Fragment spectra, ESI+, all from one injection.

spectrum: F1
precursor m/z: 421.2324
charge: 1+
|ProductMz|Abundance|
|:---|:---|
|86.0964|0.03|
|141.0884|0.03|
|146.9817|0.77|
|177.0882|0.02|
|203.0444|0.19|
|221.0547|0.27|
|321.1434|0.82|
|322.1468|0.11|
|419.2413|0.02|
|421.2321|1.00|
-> C18H39NaO7P+; most likely C18H39O7P as [M+Na]+. No structure assigned. Eluted at 382 s.
Chance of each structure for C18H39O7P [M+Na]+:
  Tri(butoxyethyl)phosphate, CCCCOCCOP(=O)(OCCOCCCC)OCCOCCCC: 0.17
  none of these: 0.83
Annotated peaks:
  146.9817: C2H5NaO4P+
  203.0444: C6H13NaO4P+
  221.0547: C6H15NaO5P+
  321.1434: C12H27NaO6P+
  421.2321: precursor

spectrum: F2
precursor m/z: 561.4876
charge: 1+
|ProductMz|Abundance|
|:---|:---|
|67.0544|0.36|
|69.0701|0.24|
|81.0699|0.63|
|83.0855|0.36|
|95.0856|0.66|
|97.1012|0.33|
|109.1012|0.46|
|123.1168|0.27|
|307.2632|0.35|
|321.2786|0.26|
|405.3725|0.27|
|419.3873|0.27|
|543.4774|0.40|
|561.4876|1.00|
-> Composition C36H65O4+; not identified further. Class: Fatty Acyls. Eluted at 390 s.
Annotated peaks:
  67.0544: C5H7+
  69.0701: C5H9+
  81.0699: C6H9+
  83.0855: C6H11+
  95.0856: C7H11+
  97.1012: C7H13+
  109.1012: C8H13+
  123.1168: C9H15+
  307.2632: C20H35O2+
  321.2786: C21H37O2+
  405.3725: C27H49O2+
  419.3873: C28H51O2+
  543.4774: C36H63O3+ loss of H2O
  561.4876: precursor

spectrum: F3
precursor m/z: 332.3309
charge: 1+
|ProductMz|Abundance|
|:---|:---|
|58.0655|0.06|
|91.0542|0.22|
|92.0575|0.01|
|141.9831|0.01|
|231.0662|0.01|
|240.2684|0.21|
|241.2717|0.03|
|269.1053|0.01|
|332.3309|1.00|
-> Composition C23H42N+; not identified further. Eluted at 372 s.
Annotated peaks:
  58.0655: C3H8N+
  91.0542: C7H7+
  240.2684: C16H34N+ loss of C7H8
  332.3309: precursor

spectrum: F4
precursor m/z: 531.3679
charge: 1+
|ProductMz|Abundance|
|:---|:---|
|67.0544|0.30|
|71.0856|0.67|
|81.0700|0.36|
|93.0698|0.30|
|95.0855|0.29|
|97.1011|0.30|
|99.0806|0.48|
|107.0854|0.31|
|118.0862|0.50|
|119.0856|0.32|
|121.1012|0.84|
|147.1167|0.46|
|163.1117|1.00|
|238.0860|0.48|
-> Composition C32H51O6+; not identified further. Eluted at 385 s.
Annotated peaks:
  67.0544: C5H7+
  71.0856: C5H11+
  81.0700: C6H9+
  93.0698: C7H9+
  95.0855: C7H11+
  97.1011: C7H13+
  99.0806: C6H11O+
  107.0854: C8H11+
  119.0856: C9H11+
  121.1012: C9H13+
  147.1167: C11H15+
  163.1117: C11H15O+

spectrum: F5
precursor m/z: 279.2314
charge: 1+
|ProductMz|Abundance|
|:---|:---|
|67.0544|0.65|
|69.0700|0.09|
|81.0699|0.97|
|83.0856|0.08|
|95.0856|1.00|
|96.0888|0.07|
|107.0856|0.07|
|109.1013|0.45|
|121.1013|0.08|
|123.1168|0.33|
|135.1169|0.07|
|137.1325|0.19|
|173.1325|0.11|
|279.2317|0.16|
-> Composition C18H31O2+; not identified further. Class: Fatty Acyls. Eluted at 362 s.
Annotated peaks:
  67.0544: C5H7+
  69.0700: C5H9+
  81.0699: C6H9+
  83.0856: C6H11+
  95.0856: C7H11+
  107.0856: C8H11+
  109.1013: C8H13+
  121.1013: C9H13+
  123.1168: C9H15+
  135.1169: C10H15+
  137.1325: C10H17+
  279.2317: precursor

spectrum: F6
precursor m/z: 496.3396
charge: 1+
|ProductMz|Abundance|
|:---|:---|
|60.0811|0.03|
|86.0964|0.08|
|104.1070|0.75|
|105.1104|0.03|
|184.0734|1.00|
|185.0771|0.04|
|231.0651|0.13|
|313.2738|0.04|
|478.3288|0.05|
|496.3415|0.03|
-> LPC 16:0, C24H50NO7P, [M+H]+; lysophosphatidylcholine by its class-specific fragments. Eluted at 377 s.
Annotated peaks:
  86.0964: C5H12N+
  104.1070: C5H14NO+
  184.0734: C5H15NO4P+
  478.3288: C24H49NO6P+ loss of H2O
  496.3415: precursor

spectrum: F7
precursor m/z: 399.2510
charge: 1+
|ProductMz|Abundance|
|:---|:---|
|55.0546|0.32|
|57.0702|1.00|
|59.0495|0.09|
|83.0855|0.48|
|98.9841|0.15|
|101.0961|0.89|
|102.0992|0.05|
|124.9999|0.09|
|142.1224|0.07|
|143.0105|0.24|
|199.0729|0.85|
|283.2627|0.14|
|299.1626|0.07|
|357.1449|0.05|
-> Putatively Tri(butoxyethyl)phosphate (C18H39O7P, [M+H]+): C(C)CCOCCOP(=O)(OCCOCCCC)OCCOCCCC A positional isomer or stereoisomer could give the same spectrum. Class: Organic phosphoric acids and derivatives. Eluted at 380 s.
Annotated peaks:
  55.0546: C4H7+
  57.0702: C4H9+
  59.0495: C3H7O+
  83.0855: C6H11+
  98.9841: H4O4P+
  101.0961: C6H13O+
  124.9999: C2H6O4P+
  143.0105: C2H8O5P+
  199.0729: C6H16O5P+
  299.1626: C12H28O6P+

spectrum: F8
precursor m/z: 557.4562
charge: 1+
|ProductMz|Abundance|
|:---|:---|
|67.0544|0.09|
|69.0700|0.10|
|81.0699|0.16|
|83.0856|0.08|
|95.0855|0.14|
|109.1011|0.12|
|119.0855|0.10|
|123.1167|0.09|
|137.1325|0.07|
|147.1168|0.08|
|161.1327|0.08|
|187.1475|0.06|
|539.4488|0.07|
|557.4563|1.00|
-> Composition C36H61O4+; not identified further. Class: Fatty Acyls. Eluted at 362 s.
Annotated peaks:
  67.0544: C5H7+
  69.0700: C5H9+
  81.0699: C6H9+
  83.0856: C6H11+
  95.0855: C7H11+
  109.1011: C8H13+
  119.0855: C9H11+
  123.1167: C9H15+
  137.1325: C10H17+
  147.1168: C11H15+
  161.1327: C12H17+
  187.1475: C14H19+
  557.4563: precursor

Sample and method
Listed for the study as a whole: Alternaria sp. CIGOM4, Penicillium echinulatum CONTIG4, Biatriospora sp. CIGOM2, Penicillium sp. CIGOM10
Instrument: Q Exactive Plus
Material: rice culture organic extract
Dataset: CIGOM SELECTED 15 g 20210726 MASSIVE
Keywords: marine fungi, deep-sea sediments, metabolomics
MassIVE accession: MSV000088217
